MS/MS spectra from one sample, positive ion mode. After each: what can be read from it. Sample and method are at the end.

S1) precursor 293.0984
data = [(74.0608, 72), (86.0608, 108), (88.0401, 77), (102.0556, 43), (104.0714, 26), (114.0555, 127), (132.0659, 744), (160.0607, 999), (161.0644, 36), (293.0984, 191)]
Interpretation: Level 2: EDTA | C10H16N2O8 | [M+H]+ | O=C(O)CN(CCN(CC(=O)O)CC(=O)O)CC(=O)O. Observed at 1.5 min.
Peaks:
293.0984: C10H17N2O8+ (precursor)
160.0607: C6H10NO4+ (piece *CCN(CC(=O)O)CC(=O)O)
132.0659: C5H10NO3+
114.0555: C5H8NO2+
104.0714: C4H10NO2+
102.0556: C4H8NO2+
88.0401: C3H6NO2+
86.0608: C4H8NO+
74.0608: C3H8NO+

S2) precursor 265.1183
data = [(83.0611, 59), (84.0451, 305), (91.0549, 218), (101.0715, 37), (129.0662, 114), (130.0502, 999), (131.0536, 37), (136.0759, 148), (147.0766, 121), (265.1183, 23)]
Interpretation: Neutral formula C13H16N2O4 ([M+H]+); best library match Phenylacetylglutamine, SMILES NC(=O)CCC(NC(=O)Cc1ccccc1)C(=O)O. Observed at 1.6 min.
Peaks:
265.1183: C13H17N2O4+ (precursor)
147.0766: C5H11N2O3+ (piece *NC(CCC(N)=O)C(=O)O)
136.0759: C8H10NO+ (piece *NC(=O)Cc1ccccc1)
130.0502: C5H8NO3+ (piece *C(CCC(N)=O)C(=O)O)
129.0662: C5H9N2O2+
101.0715: C4H9N2O+
91.0549: C7H7+ benzyl/tropylium
84.0451: C4H6NO+
83.0611: C4H7N2+

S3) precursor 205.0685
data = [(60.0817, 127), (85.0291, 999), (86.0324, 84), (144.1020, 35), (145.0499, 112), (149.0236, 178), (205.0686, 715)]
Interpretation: Mannitol, OCC(O)C(O)C(O)C(O)CO or a close isomer (C6H14O6, [M+Na]+). Observed at 1.6 min.
Peaks:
205.0686: C6H14NaO6+ (precursor)
145.0499: C6H9O4+ (H5NaO2 lost)
85.0291: C4H5O2+
Structure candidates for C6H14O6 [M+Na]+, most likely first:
Mannitol, OCC(O)C(O)C(O)C(O)CO: 93%
other: 7%

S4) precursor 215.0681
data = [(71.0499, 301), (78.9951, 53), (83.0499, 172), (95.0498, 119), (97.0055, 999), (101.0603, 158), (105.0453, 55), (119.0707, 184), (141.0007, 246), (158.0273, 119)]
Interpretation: C6H16O6P+; most likely C6H15O6P as [M+H]+. No structure assigned. Class: Organic phosphonic acids and derivatives. Observed at 1.6 min.
Peaks:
119.0707: C5H11O3+ (CH5O3P lost)
101.0603: C5H9O2+
97.0055: CH6O3P+
95.0498: C6H7O+
83.0499: C5H7O+
71.0499: C4H7O+
Structure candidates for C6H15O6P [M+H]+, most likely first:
CP(=O)(O)OCC(CO)(CO)CO (in silico): 19%
CC(O)(CO)C(O)COP(C)(=O)O: 3%
other: 78%

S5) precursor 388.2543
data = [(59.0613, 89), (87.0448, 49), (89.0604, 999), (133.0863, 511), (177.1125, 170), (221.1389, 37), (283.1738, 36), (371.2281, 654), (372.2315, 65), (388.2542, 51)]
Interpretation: C16H34O9, seen as [M+NH4]+; assigned to Octaethylene glycol, OCCOCCOCCOCCOCCOCCOCCOCCO. Observed at 1.6 min.
Peaks:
388.2542: C16H38NO9+ (precursor)
371.2281: C16H35O9+ (NH3 lost)
177.1125: C8H17O4+ (piece *CCOCCOCCOCCO)
133.0863: C6H13O3+ (piece *CCOCCOCCO)
89.0604: C4H9O2+ (piece *CCOCCO)
87.0448: C4H7O2+
Structure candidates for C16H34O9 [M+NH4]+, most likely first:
Octaethylene glycol, OCCOCCOCCOCCOCCOCCOCCOCCO: 91%
other: 9%

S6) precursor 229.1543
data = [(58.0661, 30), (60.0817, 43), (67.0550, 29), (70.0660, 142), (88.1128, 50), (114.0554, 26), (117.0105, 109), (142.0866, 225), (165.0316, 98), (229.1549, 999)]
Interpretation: Ion formula C11H21N2O3+; adduct and structure open. Observed at 1.7 min.
Peaks:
229.1549: C11H21N2O3+ (precursor)
142.0866: C7H12NO2+ (C4H9NO lost)
114.0554: C5H8NO2+
88.1128: C5H14N+
70.0660: C4H8N+
67.0550: C5H7+
60.0817: C3H10N+
58.0661: C3H8N+
Structure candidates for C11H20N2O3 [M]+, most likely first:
Tmap, CC(C(=O)N1CCCC1C(=O)[O-])[N+](C)(C)C: 17%
other: 83%

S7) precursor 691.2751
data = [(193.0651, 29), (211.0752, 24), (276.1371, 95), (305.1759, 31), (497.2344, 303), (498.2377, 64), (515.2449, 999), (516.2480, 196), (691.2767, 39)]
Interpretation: C39H38N4O8, seen as [M+H]+. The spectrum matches Telmisartan O-acyl-glucuronide, CCCc1nc2c(C)cc(-c3nc4ccccc4n3C)cc2n1Cc1ccc(-c2ccccc2C(=O)OC2OC(C(=O)O)C(O)C(O)C2O)cc1 (MSI level 2). Isomers are not excluded. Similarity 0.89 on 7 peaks. Observed at 1.7 min.

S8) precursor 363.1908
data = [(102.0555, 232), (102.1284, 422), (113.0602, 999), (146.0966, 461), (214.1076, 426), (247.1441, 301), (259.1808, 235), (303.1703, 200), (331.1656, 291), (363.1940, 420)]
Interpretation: Formula C19H26N2O5, ion [M+H]+. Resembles Remifentanil Acid (c1cccc(N(C(=O)CC)C2(C(=O)OC)CCN(CCC(=O)O)CC2)c1) but not peak for peak; possibly an isomer. Observed at 1.7 min.
Peaks:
363.1940: C19H27N2O5+ (precursor)
331.1656: C18H23N2O4+ (CH4O lost)
303.1703: C17H23N2O3+ (C2H4O2 lost)
259.1808: C16H23N2O+
247.1441: C14H19N2O2+
214.1076: C10H16NO4+
146.0966: C10H12N+
113.0602: C6H9O2+
102.0555: C4H8NO2+

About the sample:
Organism: Homo sapiens
Mass spectrometer: Q-Exactive
Preparation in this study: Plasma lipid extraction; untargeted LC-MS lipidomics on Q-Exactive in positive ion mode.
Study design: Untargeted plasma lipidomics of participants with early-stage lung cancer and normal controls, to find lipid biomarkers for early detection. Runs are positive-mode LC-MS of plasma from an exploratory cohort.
Method: positive mode LC-MS, Q-Exactive
Material: plasma
Clinical group: early-stage lung cancer
Title: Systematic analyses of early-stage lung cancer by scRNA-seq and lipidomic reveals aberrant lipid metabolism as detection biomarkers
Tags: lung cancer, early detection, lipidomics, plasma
